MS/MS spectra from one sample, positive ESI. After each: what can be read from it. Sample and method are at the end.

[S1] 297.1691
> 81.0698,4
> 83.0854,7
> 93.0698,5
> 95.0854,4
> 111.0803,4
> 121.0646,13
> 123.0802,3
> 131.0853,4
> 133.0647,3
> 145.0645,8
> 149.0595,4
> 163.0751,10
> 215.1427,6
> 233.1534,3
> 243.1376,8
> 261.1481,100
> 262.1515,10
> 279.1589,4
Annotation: Fragments: 261.1481 C16H21O3+, 163.0751 C10H11O2+, 121.0646 C8H9O+. The ion is C16H25O5+. Elutes at 4.4 min.

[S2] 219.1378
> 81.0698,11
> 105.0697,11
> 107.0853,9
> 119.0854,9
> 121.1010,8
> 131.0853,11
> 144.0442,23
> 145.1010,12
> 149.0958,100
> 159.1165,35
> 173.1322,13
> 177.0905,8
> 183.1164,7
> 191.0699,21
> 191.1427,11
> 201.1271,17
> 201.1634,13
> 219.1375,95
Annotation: The ion is C14H19O2+. Elutes at 4.5 min.

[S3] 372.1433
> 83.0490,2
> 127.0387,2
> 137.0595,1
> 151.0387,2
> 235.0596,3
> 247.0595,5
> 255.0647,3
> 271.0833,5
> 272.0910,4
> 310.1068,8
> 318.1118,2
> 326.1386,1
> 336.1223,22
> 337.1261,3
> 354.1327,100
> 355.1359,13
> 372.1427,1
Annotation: Main product ions: 354.1327 C20H20NO5+, 336.1223 C20H18NO4+, 310.1068 C18H16NO4+, 247.0595 C13H11O5+. Likely formula C20H21NO6 ([M+H]+, ion C20H22NO6+). Elutes at 4.5 min.

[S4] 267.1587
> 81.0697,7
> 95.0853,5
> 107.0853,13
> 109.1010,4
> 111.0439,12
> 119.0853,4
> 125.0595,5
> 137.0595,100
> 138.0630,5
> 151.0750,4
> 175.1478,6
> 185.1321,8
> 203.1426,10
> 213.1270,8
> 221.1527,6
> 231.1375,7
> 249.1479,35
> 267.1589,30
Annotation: The ion is C15H23O4+. Elutes at 4.5 min.

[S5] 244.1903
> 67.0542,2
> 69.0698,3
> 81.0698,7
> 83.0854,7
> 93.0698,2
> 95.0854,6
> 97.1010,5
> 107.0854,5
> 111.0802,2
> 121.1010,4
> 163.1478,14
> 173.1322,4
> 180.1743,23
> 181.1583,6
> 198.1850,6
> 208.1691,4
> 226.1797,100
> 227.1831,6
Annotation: Likely formula C13H25NO3 ([M+H]+, ion C13H26NO3+). Class: Fatty Acyls. Elutes at 4.5 min.
Ranked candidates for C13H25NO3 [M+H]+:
  0.21 13-amino-13-oxotridecanoic acid, NC(=O)CCCCCCCCCCCC(=O)O (in silico)
  0.79 other

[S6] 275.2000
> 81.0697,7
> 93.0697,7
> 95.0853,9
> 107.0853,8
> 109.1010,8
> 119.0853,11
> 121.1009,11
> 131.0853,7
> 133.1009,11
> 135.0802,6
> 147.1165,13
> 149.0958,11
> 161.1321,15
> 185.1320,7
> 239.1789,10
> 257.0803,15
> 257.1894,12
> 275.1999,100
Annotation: The ion is C18H27O2+. Class: Fatty Acyls. Elutes at 4.5 min.

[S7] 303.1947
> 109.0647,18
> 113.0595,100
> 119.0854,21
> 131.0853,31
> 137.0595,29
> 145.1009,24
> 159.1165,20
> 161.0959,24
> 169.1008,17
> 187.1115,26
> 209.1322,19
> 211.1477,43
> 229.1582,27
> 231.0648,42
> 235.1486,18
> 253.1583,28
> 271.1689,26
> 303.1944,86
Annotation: Fragment formulas: 211.1477 C16H19+, 131.0853 C10H11+, 113.0595 C6H9O2+. The ion is C19H27O3+. Elutes at 4.6 min.

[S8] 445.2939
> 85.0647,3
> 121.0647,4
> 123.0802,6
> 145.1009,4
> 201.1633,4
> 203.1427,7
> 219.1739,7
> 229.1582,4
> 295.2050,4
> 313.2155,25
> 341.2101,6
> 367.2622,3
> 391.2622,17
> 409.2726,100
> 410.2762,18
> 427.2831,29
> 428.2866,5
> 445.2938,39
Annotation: The ion is C27H41O5+. Elutes at 4.6 min.

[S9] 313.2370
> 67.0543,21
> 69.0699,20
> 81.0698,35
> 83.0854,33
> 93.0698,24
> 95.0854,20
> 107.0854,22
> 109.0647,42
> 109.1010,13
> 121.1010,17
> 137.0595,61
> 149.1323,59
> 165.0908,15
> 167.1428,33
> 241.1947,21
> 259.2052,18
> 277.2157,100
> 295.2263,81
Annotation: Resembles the [M+H-H2O]+ spectrum of FA 18:2;O3 (m/z 311.2217); the precursor differs by +H2. That gives C18H33O4+. The scaffold is a hypothesis. Elutes at 4.6 min.

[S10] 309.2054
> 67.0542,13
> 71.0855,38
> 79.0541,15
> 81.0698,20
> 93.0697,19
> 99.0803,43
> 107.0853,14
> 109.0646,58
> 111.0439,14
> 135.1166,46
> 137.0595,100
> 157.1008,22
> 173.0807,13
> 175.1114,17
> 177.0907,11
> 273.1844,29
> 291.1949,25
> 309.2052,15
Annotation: Main product ions: 137.0595 C8H9O2+, 135.1166 C10H15+, 109.0646 C7H9O+. The ion is C18H29O4+. Elutes at 4.6 min.

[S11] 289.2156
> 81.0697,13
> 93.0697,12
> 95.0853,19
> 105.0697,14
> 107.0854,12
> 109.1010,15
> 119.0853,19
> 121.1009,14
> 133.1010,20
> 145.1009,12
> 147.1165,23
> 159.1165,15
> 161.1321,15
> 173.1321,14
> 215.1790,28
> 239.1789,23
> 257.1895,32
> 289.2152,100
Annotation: Main product ions: 257.1895 C18H25O+, 239.1789 C18H23+, 215.1790 C16H23+, 147.1165 C11H15+. The ion is C19H29O2+. Elutes at 4.6 min.

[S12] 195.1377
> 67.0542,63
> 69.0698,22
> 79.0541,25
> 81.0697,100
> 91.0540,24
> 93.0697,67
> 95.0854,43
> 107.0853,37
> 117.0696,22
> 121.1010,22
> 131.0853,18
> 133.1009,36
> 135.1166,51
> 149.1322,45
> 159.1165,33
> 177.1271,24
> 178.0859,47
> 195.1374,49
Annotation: The ion is C12H19O2+. Elutes at 4.6 min.

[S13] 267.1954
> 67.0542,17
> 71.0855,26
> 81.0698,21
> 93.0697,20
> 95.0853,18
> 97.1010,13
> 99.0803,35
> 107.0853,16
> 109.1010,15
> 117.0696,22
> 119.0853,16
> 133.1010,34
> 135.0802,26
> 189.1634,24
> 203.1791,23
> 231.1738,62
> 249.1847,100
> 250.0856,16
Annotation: Level 3: related to FA 18:2;O, with -C2H6 (-30.0470 Da). Formula C16H26O3, [M+H]+. The formula is firmer than the structure. Elutes at 4.7 min.

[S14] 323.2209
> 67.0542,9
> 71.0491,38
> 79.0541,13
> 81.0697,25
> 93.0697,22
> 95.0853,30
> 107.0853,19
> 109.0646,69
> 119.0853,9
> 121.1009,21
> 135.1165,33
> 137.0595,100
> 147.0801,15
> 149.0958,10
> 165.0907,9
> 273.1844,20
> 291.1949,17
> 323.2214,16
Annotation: The ion is C19H31O4+. Elutes at 4.7 min.

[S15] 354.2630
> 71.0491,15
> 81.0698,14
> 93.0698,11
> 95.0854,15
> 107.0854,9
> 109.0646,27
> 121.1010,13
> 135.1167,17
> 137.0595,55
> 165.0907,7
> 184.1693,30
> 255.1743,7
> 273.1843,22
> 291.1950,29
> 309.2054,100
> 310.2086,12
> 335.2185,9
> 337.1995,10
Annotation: The ion is C20H36NO4+. Elutes at 4.7 min.

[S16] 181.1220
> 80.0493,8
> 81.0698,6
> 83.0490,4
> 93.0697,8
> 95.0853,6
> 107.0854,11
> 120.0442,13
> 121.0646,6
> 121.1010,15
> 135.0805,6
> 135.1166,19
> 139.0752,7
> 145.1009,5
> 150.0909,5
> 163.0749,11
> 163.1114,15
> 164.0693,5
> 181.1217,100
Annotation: The ion is C11H17O2+. Elutes at 4.7 min.

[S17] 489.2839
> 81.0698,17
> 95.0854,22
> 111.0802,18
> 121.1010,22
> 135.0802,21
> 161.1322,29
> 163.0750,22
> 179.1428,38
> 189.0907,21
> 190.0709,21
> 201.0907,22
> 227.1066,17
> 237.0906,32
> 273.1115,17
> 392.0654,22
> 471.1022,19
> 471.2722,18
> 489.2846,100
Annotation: The ion is C28H41O7+. Elutes at 4.7 min.

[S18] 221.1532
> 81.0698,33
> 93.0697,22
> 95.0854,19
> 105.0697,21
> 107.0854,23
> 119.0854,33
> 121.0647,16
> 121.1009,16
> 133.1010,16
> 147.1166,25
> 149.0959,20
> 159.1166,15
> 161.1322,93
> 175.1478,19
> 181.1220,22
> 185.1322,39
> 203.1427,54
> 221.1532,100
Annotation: Likely formula C14H20O2 ([M+H]+, ion C14H21O2+). Elutes at 4.7 min.

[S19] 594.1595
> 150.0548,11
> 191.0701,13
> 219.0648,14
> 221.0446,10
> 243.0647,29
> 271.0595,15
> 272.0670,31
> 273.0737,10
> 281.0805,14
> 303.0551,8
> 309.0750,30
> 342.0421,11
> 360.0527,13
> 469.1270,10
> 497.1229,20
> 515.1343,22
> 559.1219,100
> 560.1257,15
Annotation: Assigned ions: 559.1219 C30H23O11+, 309.0750 C18H13O5+. Likely formula C30H24O12 ([M+NH4]+, ion C30H28NO12+). Elutes at 4.7 min.
Ranked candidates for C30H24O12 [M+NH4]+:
  0.20 COc1cc(O)c2c(c1)C1=C(c3c(O)c(O)cc(C)c3-c3cc(OC)cc(O)c3C(=O)O)C(=O)C(O)=CC1(C)OC2=O
  0.03 COc1cc(O)c2c(c1)C1=CC(=O)C3(O)Oc4c(O)cc(C)c(-c5cc(OC)cc(O)c5C(=O)O)c4C3C1(C)OC2=O (in silico)
  0.77 other

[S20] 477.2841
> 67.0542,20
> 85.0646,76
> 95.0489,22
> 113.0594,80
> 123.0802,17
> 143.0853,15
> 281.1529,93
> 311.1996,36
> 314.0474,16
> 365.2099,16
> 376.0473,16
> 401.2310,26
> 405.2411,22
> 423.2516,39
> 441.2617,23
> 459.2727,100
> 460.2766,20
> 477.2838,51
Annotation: The ion is C27H41O7+. Elutes at 4.8 min.

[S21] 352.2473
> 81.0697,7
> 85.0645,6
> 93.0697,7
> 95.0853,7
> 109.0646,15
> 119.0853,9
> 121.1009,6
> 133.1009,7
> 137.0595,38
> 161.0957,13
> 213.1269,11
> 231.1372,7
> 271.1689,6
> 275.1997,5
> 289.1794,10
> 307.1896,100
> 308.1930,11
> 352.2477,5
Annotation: Assigned ions: 307.1896 C18H27O4+, 289.1794 C18H25O3+, 161.0957 C11H13O+, 137.0595 C8H9O2+, 119.0853 C9H11+, 109.0646 C7H9O+. Likely formula C20H30O4 ([M+NH4]+, ion C20H34NO4+). Elutes at 4.8 min.

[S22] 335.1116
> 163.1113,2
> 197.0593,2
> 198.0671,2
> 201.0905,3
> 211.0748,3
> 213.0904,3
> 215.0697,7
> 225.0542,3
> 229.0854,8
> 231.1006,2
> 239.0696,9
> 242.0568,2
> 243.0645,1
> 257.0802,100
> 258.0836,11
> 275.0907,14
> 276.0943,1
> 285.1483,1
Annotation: Fragments: 275.0907 C15H15O5+, 257.0802 C15H13O4+. Likely formula C17H18O7 ([M+H]+, ion C17H19O7+). Elutes at 4.8 min.

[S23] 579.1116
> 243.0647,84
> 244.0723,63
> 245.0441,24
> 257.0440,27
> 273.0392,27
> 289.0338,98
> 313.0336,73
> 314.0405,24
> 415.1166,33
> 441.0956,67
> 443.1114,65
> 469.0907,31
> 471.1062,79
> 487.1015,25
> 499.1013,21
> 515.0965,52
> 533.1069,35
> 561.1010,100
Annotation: Fragment formulas: 561.1010 C29H21O12+, 289.0338 C14H9O7+, 243.0647 C14H11O4+. Likely formula C29H22O13 ([M+H]+, ion C29H23O13+). Elutes at 4.8 min.

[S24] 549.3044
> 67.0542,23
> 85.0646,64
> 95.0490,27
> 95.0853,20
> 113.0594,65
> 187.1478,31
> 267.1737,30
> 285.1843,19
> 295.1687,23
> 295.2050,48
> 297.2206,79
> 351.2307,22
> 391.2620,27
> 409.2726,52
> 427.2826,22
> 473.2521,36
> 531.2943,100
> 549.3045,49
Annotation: Assigned ions: 531.2943 C30H43O8+, 297.2206 C21H29O+, 113.0594 C6H9O2+. The ion is C30H45O9+. Class: Steroids and steroid derivatives. Elutes at 4.8 min.

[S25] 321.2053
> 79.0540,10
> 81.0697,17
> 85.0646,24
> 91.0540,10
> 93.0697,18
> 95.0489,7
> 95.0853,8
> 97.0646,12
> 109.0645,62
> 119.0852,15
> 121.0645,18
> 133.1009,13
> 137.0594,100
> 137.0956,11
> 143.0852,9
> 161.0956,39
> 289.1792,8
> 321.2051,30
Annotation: The ion is C19H29O4+. Elutes at 4.8 min.

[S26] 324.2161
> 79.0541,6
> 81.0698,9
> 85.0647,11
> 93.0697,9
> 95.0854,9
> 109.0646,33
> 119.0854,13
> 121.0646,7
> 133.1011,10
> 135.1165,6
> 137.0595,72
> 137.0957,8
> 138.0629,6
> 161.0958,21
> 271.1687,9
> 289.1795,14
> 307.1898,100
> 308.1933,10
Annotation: Likely formula C18H26O4 ([M+NH4]+, ion C18H30NO4+). Elutes at 4.8 min.

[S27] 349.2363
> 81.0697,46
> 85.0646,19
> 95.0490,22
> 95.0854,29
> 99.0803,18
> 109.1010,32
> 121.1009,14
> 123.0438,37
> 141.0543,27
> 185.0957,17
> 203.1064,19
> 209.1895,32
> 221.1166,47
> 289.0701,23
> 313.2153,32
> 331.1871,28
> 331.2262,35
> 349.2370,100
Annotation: The ion is C21H33O4+. Class: Prenol lipids. Elutes at 4.8 min.

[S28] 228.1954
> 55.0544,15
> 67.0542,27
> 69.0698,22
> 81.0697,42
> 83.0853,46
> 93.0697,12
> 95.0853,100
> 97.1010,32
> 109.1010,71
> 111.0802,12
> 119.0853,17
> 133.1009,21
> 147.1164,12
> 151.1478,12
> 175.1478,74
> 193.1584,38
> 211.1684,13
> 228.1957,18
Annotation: The ion is C13H26NO2+. Class: Fatty Acyls. Elutes at 4.9 min.

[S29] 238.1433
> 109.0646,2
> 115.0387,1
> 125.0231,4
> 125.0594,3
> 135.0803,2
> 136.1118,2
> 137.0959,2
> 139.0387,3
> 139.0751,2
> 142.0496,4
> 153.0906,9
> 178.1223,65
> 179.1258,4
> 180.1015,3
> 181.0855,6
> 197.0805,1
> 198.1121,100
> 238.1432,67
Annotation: Assigned ions: 198.1121 C10H16NO3+, 178.1223 C11H16NO+. The ion is C13H20NO3+. Elutes at 4.9 min.

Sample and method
Sample origin: Alternaria
Acquired on: Q Exactive
Method: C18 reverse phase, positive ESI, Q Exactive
Time: 3 weeks
Extract: ethyl acetate
Material: fungal culture extract
Study: Chemical and Genetic Fungal Diversity
